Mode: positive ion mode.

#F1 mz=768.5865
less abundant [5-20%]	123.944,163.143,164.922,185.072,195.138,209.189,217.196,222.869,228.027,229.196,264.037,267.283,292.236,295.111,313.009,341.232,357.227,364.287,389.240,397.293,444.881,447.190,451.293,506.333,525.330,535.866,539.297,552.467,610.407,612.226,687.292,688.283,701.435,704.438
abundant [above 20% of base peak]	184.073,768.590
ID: ether phosphatidylcholine; PC O-36:4; C44H82NO7P; [M+H]+. Observed at 8.2 min.
Peak assignments: 184.073 C5H15NO4P+; 195.138 C12H19O2+; 209.189 C14H25O+; 217.196 C16H25+; 228.027 C5H11NO7P+; 229.196 C17H25+; 364.287 C22H38NO3+; 525.330 C29H50O6P+; 768.590 C44H83NO7P+ precursor

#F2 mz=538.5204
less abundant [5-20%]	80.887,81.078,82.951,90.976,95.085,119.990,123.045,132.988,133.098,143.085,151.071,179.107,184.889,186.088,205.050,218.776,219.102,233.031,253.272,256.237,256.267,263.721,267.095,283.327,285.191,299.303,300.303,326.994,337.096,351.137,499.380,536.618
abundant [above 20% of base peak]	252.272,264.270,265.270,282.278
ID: Cer 18:1;O2/16:0, C34H67NO3, [M+H]+; ceramide by its class-specific fragments. Double-bond positions are not determined. Observed at 11.1 min.
Peak assignments: 95.085 C7H11+; 123.045 C7H7O2+; 143.085 C11H11+; 179.107 C11H15O2+; 264.270 C18H34N+; 282.278 C18H36NO+

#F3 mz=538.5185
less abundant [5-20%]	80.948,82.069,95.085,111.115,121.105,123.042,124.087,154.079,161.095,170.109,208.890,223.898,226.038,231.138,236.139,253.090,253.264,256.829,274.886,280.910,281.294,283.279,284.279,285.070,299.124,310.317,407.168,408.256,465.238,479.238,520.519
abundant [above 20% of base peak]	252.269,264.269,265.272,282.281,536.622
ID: Fragments are those of a ceramide. Mass fits Cer 18:1;O2/16:0, C34H67NO3, as [M+H]+. Observed at 11.0 min.
Peak assignments: 95.085 C7H11+; 161.095 C11H13O+; 252.269 C17H34N+; 264.269 C18H34N+; 282.281 C18H36NO+

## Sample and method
Organism or sample type: Porites
MS platform: maXis
Study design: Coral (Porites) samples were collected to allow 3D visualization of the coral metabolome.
Material: coral tissue
Project: 3D Coral Metabolomics
Repository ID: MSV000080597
